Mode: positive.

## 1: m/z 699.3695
**LARGE [over 25%]** 70.066 [C4H8N+] 217.134 [C13H17N2O+] 245.130 [C14H17N2O2+] 227.104 [C10H15N2O4+] 86.097 [C5H12N+]
**SMALL [up to 25%]** 116.071 [C5H10NO2+] 340.187 [C14H24N6O4+•] 215.140 [C10H19N2O3+] 360.192 199.108 [C9H15N2O3+]
Assignment: The ion is C35H51N6O9+. Elutes at 548 s.

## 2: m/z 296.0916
**LARGE [over 25%]** 268.099 [C16H14NO3+] 135.045 [C8H7O2+] 296.094 [C17H14NO4+ precursor] 86.097
**SMALL [up to 25%]** 200.071 [C12H10NO2+] 278.105 250.087 [C16H12NO2+] 278.140 81.034 [C5H5O+] 252.081
Assignment: The ion is C17H14NO4+. Elutes at 552 s.

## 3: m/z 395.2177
**LARGE [over 25%]** 86.097 [C5H12N+] 96.045 [C5H6NO+] 377.154 147.093 [C9H11N2+] 323.198 [C17H27N2O4+] 70.066 [C4H8N+] 183.114 [C9H15N2O2+] 300.089 179.119 [C10H15N2O+] 148.096
Assignment: The ion is C20H31N2O6+. This ion alone may not settle the call. Elutes at 556 s.

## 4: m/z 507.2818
**LARGE [over 25%]** 70.066 [C4H8N+] 213.124 [C10H17N2O3+] 86.097 [C5H12N+] 154.087 [C8H12NO2+] 251.140 [C13H19N2O3+]
**SMALL [up to 25%]** 410.168 331.081 279.136 [C14H19N2O4+] 267.171 [C14H23N2O3+] 116.071 [C5H10NO2+]
Assignment: Likely formula C25H38N4O7 ([M+H]+, ion C25H39N4O7+). Elutes at 542 s.

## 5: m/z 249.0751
**LARGE [over 25%]** 81.034 [C5H5O+]
**SMALL [up to 25%]** 203.120 249.076 [C13H13O5+ precursor] 187.076 [C12H11O2+] 231.146 125.024 [C6H5O3+] 189.092 145.065 [C10H9O+] 231.111 159.081 [C11H11O+]
Assignment: Best ion formula, uncertain: C13H13O5+. Elutes at 551 s.

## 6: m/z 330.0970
**LARGE [over 25%]** 201.055 [C12H9O3+] 244.119 95.013 [C5H3O2+] 86.097
**SMALL [up to 25%]** 330.092 198.112 143.058 72.082 144.103 242.081 [C14H12NO3+]
Assignment: The ion is C17H16NO6+. Elutes at 558 s.

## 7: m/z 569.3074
**LARGE [over 25%]** 341.161 [C18H21N4O3+] 185.108 [C12H13N2+] 86.097 [C5H12N+] 158.097 [C11H12N+] 70.066 [C4H8N+] 116.071 [C5H10NO2+] 280.129 [C11H16N6O3+•]
**SMALL [up to 25%]** 230.130 [C13H16N3O+] 229.155 [C11H21N2O3+] 184.072 [C7H10N3O3+]
Assignment: Likely formula C29H40N6O6 ([M+H]+, ion C29H41N6O6+). Elutes at 547 s.

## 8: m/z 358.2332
**LARGE [over 25%]** 86.097 [C5H12N+] 199.181 [C11H23N2O+]
**SMALL [up to 25%]** 300.179 204.102 245.187 205.106 70.066 218.082 227.176 72.082
Assignment: Likely formula C17H31N3O5 ([M+H]+, ion C17H32N3O5+). Elutes at 557 s.

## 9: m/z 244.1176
**LARGE [over 25%]** 70.066 [C4H8N+] 120.081 [C8H10N+] 113.060 [C6H9O2+]
**SMALL [up to 25%]** 198.186 143.058 217.134 86.097 [C5H12N+] 98.061 [C5H8NO+] 244.119 [C11H18NO5+ precursor] 84.045 [C4H6NO+]
Assignment: The ion is C11H18NO5+. Elutes at 560 s.

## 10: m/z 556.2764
**LARGE [over 25%]** 328.130 [C17H18N3O4+] 171.092 [C11H11N2+] 86.097 [C5H12N+] 144.081 [C10H10N+] 116.071 [C5H10NO2+] 70.066 [C4H8N+] 300.134 [C13H20N2O6+•] 229.156 [C11H21N2O3+]
**SMALL [up to 25%]** 72.081 [C4H10N+] 81.034 [C5H5O+]
Assignment: Likely formula C28H37N5O7 ([M+H]+, ion C28H38N5O7+). Elutes at 551 s.

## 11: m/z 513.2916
**LARGE [over 25%]** 86.097 [C5H12N+] 70.066 [C4H8N+] 245.114 [C10H17N2O5+]
**SMALL [up to 25%]** 116.071 [C5H10NO2+] 227.104 [C10H15N2O4+] 366.165 243.135 [C11H19N2O4+] 269.186 72.082 [C4H10N+] 144.103 [C7H14NO2+]
Assignment: Likely formula C24H40N4O8 ([M+H]+, ion C24H41N4O8+). Elutes at 547 s.

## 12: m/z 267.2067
**LARGE [over 25%]** 142.123 [C8H16NO+] 267.207 [C15H27N2O2+ precursor]
**SMALL [up to 25%]** 70.066 [C4H8N+] 166.123 [C10H16NO+] 239.176 [C13H23N2O2+] 154.087 [C8H12NO2+] 143.127 97.065 195.114 86.097
Assignment: The ion is C15H27N2O2+. Elutes at 558 s.

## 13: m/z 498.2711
**LARGE [over 25%]** 270.124 [C15H16N3O2+] 116.071 [C5H10NO2+] 86.097 [C5H12N+] 185.108 [C12H13N2+] 158.097 [C11H12N+]
**SMALL [up to 25%]** 70.066 [C4H8N+] 156.081 [C11H10N+] 196.076 [C13H10NO+] 130.065 [C9H8N+] 383.208
Assignment: Likely formula C26H35N5O5 ([M+H]+, ion C26H36N5O5+). Elutes at 547 s.

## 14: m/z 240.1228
**LARGE [over 25%]** 240.124 [C12H18NO4+ precursor] 182.118 [C10H16NO2+] 194.118 [C11H16NO2+]
**SMALL [up to 25%]** 126.055 [C6H8NO2+] 136.112 [C9H14N+] 222.113 [C12H16NO3+] 195.138 157.086 [C8H13O3+] 69.071 [C5H9+] 111.081 [C7H11O+]
Assignment: The ion is C12H18NO4+. Elutes at 548 s.

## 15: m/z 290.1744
**LARGE [over 25%]** 290.176 [C17H24NO3+ precursor]
**SMALL [up to 25%]** 272.166 [C17H22NO2+] 216.103 [C13H14NO2+] 231.102 [C14H15O3+] 249.113 272.095 244.097 124.040 [C6H6NO2+] 229.111 [C14H15NO2+•] 81.034 [C5H5O+]
Assignment: Best ion formula, uncertain: C17H24NO3+. Elutes at 548 s.

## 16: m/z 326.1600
**LARGE [over 25%]** 180.064
**SMALL [up to 25%]** 195.114 86.097 [C5H12N+] 309.183 70.066 [C4H8N+] 213.124 177.103 220.133 [C13H18NO2+] 266.140 [C14H20NO4+] 154.087 [C8H12NO2+]
Assignment: The ion is C16H24NO6+. Elutes at 551 s.

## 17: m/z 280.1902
**LARGE [over 25%]** 280.191 [C16H26NO3+ precursor]
**SMALL [up to 25%]** 123.081 [C8H11O+] 262.180 208.061 234.113 151.076 [C9H11O2+] 105.070 [C8H9+] 86.097 [C5H12N+] 192.102 [C11H14NO2+] 262.108
Assignment: The ion is C16H26NO3+. Elutes at 555 s.

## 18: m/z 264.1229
**LARGE [over 25%]** 99.045 [C5H7O2+] 125.024 [C6H5O3+] 264.123 [C14H18NO4+ precursor] 120.081 [C8H10N+] 246.041 166.087 [C9H12NO2+] 168.103 [C9H14NO2+]
**SMALL [up to 25%]** 70.066 [C4H8N+] 218.082 [C12H12NO3+] 189.055 [C11H9O3+]
Assignment: The ion is C14H18NO4+. Elutes at 552 s.

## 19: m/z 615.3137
**LARGE [over 25%]** 263.140 [C14H19N2O3+] 70.066 [C4H8N+] 101.072 [C4H9N2O+]
**SMALL [up to 25%]** 86.097 [C5H12N+] 197.129 [C10H17N2O2+] 84.045 [C4H6NO+] 120.081 [C8H10N+] 166.087 [C9H12NO2+] 353.183 [C16H25N4O5+] 225.124 [C11H17N2O3+]
Assignment: Likely formula C30H42N6O8 ([M+H]+, ion C30H43N6O8+). Elutes at 555 s.

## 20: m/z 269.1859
**LARGE [over 25%]** 86.097 [C5H12N+] 152.107 [C9H14NO+] 110.061 [C6H8NO+] 224.128 [C12H18NO3+] 156.066 [C7H10NO3+] 213.067 206.118 [C12H16NO2+]
**SMALL [up to 25%]** 269.188 [C14H25N2O3+ precursor] 251.176 [C14H23N2O2+] 184.097 [C9H14NO3+]
Assignment: Formula C14H24N2O3 ([M+H]+), rings plus double bonds: 4. No structure assigned. Elutes at 550 s.

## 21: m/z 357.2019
**LARGE [over 25%]** 86.097 [C5H12N+] 299.176 204.102 198.113 [C10H16NO3+]
**SMALL [up to 25%]** 217.171 [C14H21N2+] 314.201 180.102 [C10H14NO2+] 70.066 [C4H8N+] 212.128 [C11H18NO3+] 286.169 [C17H22N2O2+•]
Assignment: The ion is C17H29N2O6+. This ion alone may not settle the call. Elutes at 558 s.

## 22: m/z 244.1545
**LARGE [over 25%]** 70.066 [C4H8N+] 120.081 [C8H10N+]
**SMALL [up to 25%]** 113.060 [C6H9O2+] 226.087 197.129 217.134 86.097 [C5H12N+] 98.061 [C5H8NO+] 198.186 203.070
Assignment: The ion is C12H22NO4+. Elutes at 550 s.

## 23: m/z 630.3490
**LARGE [over 25%]** 213.124 [C10H17N2O3+] 136.076 [C8H10NO+] 70.066 [C4H8N+] 86.097 [C5H12N+]
**SMALL [up to 25%]** 116.071 [C5H10NO2+] 305.151 [C16H21N2O4+] 72.082 [C4H10N+] 110.072 [C5H8N3+] 263.139 [C14H19N2O3+] 327.132 [C13H19N4O6+]
Assignment: Likely formula C32H47N5O8 ([M+H]+, ion C32H48N5O8+). Elutes at 547 s.

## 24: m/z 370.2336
**LARGE [over 25%]** 227.176 [C12H23N2O2+] 229.156 [C11H21N2O3+] 335.198 [C18H27N2O4+] 70.066 [C4H8N+] 212.129 [C11H18NO3+] 72.082 [C4H10N+] 86.097 [C5H12N+] 144.102 [C7H14NO2+] 325.213 [C17H29N2O4+]
**SMALL [up to 25%]** 194.118 [C11H16NO2+]
Assignment: Likely formula C18H31N3O5 ([M+H]+, ion C18H32N3O5+). Elutes at 561 s.

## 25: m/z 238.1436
**LARGE [over 25%]** 192.102 [C11H14NO2+] 125.024 [C6H5O3+] 238.144 [C13H20NO3+ precursor] 86.097 [C5H12N+] 90.056 [C3H8NO2+] 194.076 185.071 210.113 [C11H16NO3+] 97.029 [C5H5O2+] 220.098
Assignment: The ion is C13H20NO3+. Elutes at 544 s.

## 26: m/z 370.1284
**LARGE [over 25%]** 352.119 [C20H18NO5+] 86.097 [C5H12N+] 116.071 [C5H10NO2+] 72.082 [C4H10N+] 140.071 [C7H10NO2+] 370.129 [C20H20NO6+ precursor] 70.066 [C4H8N+] 334.107
**SMALL [up to 25%]** 112.076 [C6H10NO+] 310.108 [C18H16NO4+]
Assignment: Formula only (level 4): C20H19NO6, [M+H]+. Elutes at 548 s.

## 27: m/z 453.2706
**LARGE [over 25%]** 86.097 [C5H12N+] 116.071 [C5H10NO2+]
**SMALL [up to 25%]** 70.066 [C4H8N+] 197.129 [C10H17N2O2+] 225.124 [C11H17N2O3+] 209.093 [C10H13N2O3+] 181.098 [C9H13N2O2+] 229.155 69.071 393.145
Assignment: The ion is C22H37N4O6+. Elutes at 551 s.

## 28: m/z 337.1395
**LARGE [over 25%]** 144.102 [C7H14NO2+] 142.050 [C6H8NO3+]
**SMALL [up to 25%]** 86.097 [C5H12N+] 290.082 120.082 [C8H10N+] 291.135 [C15H19N2O4+] 306.109 319.246 224.090 144.139
Assignment: Likely formula C16H20N2O6 ([M+H]+, ion C16H21N2O6+). Elutes at 555 s.

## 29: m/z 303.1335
**LARGE [over 25%]** 257.129 [C15H17N2O2+] 178.087 [C10H12NO2+] 70.066 [C4H8N+]
**SMALL [up to 25%]** 144.102 [C7H14NO2+] 303.135 [C16H19N2O4+ precursor] 132.081 [C9H10N+] 258.133 229.134 [C14H17N2O+] 86.097 [C5H12N+] 275.139
Assignment: The ion is C16H19N2O4+. Class: Carboxylic acids and derivatives. Elutes at 542 s.

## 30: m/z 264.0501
**LARGE [over 25%]** 246.040 [C12H8NO5+]
**SMALL [up to 25%]** 125.024 [C6H5O3+] 70.066 218.082 246.112 204.066 71.069 247.044 81.034 [C5H5O+] 178.087
Assignment: Likely formula C12H9NO6 ([M+H]+, ion C12H10NO6+). Elutes at 546 s.

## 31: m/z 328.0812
**LARGE [over 25%]** 300.087 [C16H14NO5+] 121.029 [C7H5O2+] 213.067 171.045 [C11H7O2+] 282.115 284.093 [C16H14NO4+] 328.078 254.082 [C15H12NO3+] 238.087 [C15H12NO2+] 84.045 [C4H6NO+]
Assignment: The ion is C17H14NO6+. Elutes at 555 s.

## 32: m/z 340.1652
**LARGE [over 25%]** 227.082 [C13H11N2O2+] 340.165 [C19H22N3O3+ precursor] 209.072 [C13H9N2O+]
**SMALL [up to 25%]** 86.097 [C5H12N+] 137.060 [C8H9O2+] 98.985 109.029 [C6H5O2+] 294.163 81.034 [C5H5O+] 72.081 [C4H10N+]
Assignment: Likely formula C19H21N3O3 ([M+H]+, ion C19H22N3O3+). Elutes at 560 s.

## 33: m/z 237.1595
**LARGE [over 25%]** 237.160 [C13H21N2O2+ precursor] 177.103 [C10H13N2O+] 193.134 [C11H17N2O+] 219.150 [C13H19N2O+] 192.102 [C11H14NO2+] 125.024
**SMALL [up to 25%]** 189.103 [C11H13N2O+] 152.071 [C8H10NO2+] 86.097 [C5H12N+] 219.066
Assignment: The ion is C13H21N2O2+. Elutes at 550 s.

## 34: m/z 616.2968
**LARGE [over 25%]** 245.114 [C10H17N2O5+] 70.066 [C4H8N+] 120.081 [C8H10N+]
**SMALL [up to 25%]** 86.097 [C5H12N+] 213.124 [C10H17N2O3+] 227.103 [C10H15N2O4+] 116.071 217.134 197.127 148.061
Assignment: The ion is C30H42N5O9+. Elutes at 549 s.

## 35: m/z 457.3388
**LARGE [over 25%]** 86.097 [C5H12N+] 185.165 [C10H21N2O+] 213.161 [C11H21N2O2+]
**SMALL [up to 25%]** 70.066 [C4H8N+] 72.082 [C4H10N+] 245.187 [C12H25N2O3+] 140.071 [C7H10NO2+] 120.081 [C8H10N+] 314.187 214.087 [C13H12NO2+]
Assignment: Likely formula C23H44N4O5 ([M+H]+, ion C23H45N4O5+). Elutes at 542 s.

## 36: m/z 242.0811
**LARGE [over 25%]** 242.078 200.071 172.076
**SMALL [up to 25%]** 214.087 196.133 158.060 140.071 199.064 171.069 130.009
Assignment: Unassigned. Elutes at 557 s.

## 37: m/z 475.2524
**LARGE [over 25%]** 475.257 [C22H36N4NaO6+ precursor] 362.169 [C16H25N3NaO5+]
**SMALL [up to 25%]** 378.201 [C17H29N3NaO5+] 70.066 [C4H8N+] 86.097 [C5H12N+] 246.122 [C11H17N3NaO2+] 316.167 [C17H22N3O3+] 457.210 245.129 [C14H17N2O2+] 360.191 [C17H27N3NaO4+]
Assignment: Likely formula C22H36N4O6 ([M+Na]+, ion C22H36N4NaO6+). Elutes at 547 s.

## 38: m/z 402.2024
**LARGE [over 25%]** 140.071 [C7H10NO2+] 112.076 [C6H10NO+]
**SMALL [up to 25%]** 116.071 [C5H10NO2+] 70.066 [C4H8N+] 86.097 [C5H12N+] 402.206 [C21H28N3O5+ precursor] 314.102 259.144 213.124 72.081
Assignment: Likely formula C21H27N3O5 ([M+H]+, ion C21H28N3O5+). Elutes at 552 s.
Chance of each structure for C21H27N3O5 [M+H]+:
  0.20 CC(=O)N1CCCC1C(=O)NC(Cc1ccccc1)C(=O)N1CCCC1C(=O)O (in silico)
  0.80 none of these

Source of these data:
Source given for the study: cereal vinegar sediment (food)
Instrument: Q Exactive HF-X
Material: cereal vinegar sediment
Extract: 80% methanol
Method: positive mode, HSS T3, Q Exactive HF-X
Dataset: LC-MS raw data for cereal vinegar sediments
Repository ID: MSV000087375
